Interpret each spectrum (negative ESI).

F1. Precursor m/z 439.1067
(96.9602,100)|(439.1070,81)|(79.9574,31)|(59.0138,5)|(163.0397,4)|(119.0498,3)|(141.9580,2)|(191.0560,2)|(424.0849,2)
Likely formula C20H24O9S ([M-H]-, ion C20H23O9S-). Energy setting: 27.5.
Fragment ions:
- 59.0138 = C2H3O2-
- 96.9602 = HO4S-
- 163.0397 = C9H7O3-
- 439.1070 = precursor
Chance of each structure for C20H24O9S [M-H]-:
- COc1cc(CC2COC(c3ccc(O)c(OC)c3)C2COS(=O)(=O)O)ccc1O (in silico) 0.13
- COc1cc(C2c3cc(O)c(OC)cc3CC(CO)C2COS(=O)(=O)O)ccc1O 0.05
- not listed 0.82

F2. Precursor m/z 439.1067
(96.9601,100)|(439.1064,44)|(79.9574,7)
Likely formula C20H24O9S ([M-H]-, ion C20H23O9S-). Energy setting: 27.5.
Fragment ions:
- 96.9601 = HO4S-
- 439.1064 = precursor
Chance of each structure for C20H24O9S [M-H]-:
- COc1cc(C2Oc3c(OC)cc(CCCO)cc3C2COS(=O)(=O)O)ccc1O (in silico) 0.11
- COc1cc(C2c3cc(O)c(OC)cc3CC(CO)C2COS(=O)(=O)O)ccc1O 0.04
- not listed 0.85

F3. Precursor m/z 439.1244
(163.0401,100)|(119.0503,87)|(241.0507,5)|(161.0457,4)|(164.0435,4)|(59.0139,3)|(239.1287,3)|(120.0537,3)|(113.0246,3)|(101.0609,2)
Likely formula C20H24O11 ([M-H]-, ion C20H23O11-). Energy setting: 27.5.
Fragment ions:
- 119.0503 = C8H7O-
- 161.0457 = C6H9O5-
- 163.0401 = C9H7O3-
- 241.0507 = C14H9O4-

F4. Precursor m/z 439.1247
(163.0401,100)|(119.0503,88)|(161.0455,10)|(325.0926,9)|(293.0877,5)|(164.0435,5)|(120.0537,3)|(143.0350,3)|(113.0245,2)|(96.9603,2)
Likely formula C20H24O11 ([M-H]-, ion C20H23O11-). Energy setting: 27.5.
Fragment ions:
- 119.0503 = C8H7O-
- 161.0455 = C6H9O5-
- 163.0401 = C9H7O3-
- 293.0877 = C11H17O9-
- 325.0926 = C15H17O8-

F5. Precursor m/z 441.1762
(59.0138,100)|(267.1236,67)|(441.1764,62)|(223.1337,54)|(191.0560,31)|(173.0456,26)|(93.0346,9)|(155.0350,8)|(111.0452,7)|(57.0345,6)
The ion is C21H29O10-. Energy setting: 27.5.
Fragment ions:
- 57.0345 = C3H5O-
- 59.0138 = C2H3O2-
- 93.0346 = C6H5O-
- 111.0452 = C6H7O2-
- 155.0350 = C7H7O4-
- 173.0456 = C7H9O5-
- 191.0560 = C7H11O6-
- 223.1337 = C13H19O3-
- 267.1236 = C14H19O5-
- 441.1764 = precursor

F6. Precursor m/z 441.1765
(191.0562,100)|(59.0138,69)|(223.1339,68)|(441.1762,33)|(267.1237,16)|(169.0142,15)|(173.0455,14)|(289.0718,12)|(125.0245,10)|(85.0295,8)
Likely formula C21H30O10 ([M-H]-, ion C21H29O10-). Energy setting: 27.5.
Fragment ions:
- 59.0138 = C2H3O2-
- 85.0295 = C4H5O2-
- 125.0245 = C6H5O3-
- 169.0142 = C7H5O5-
- 173.0455 = C7H9O5-
- 191.0562 = C7H11O6-
- 223.1339 = C13H19O3-
- 267.1237 = C14H19O5-
- 441.1762 = precursor

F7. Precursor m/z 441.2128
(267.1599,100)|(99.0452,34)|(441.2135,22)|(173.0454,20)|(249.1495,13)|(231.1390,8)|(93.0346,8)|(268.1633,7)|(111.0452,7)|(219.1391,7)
Ion formula probably C22H33O9-. Energy setting: 27.5.
Fragment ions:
- 93.0346 = C6H5O-
- 99.0452 = C5H7O2-
- 111.0452 = C6H7O2-
- 173.0454 = C7H9O5-
- 219.1391 = C14H19O2-
- 231.1390 = C15H19O2-
- 249.1495 = C15H21O3-
- 267.1599 = C15H23O4-
- 441.2135 = precursor

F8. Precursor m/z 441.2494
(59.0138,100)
Likely formula C23H38O8 ([M-H]-, ion C23H37O8-). Energy setting: 27.5.
Fragment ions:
- 59.0138 = C2H3O2-

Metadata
Organism listed for the study: Biancaea decapetala
MS platform: Q Exactive
Data set: Reference metabolome of Biancaea decapetala, several tissues, redundant spectra removed
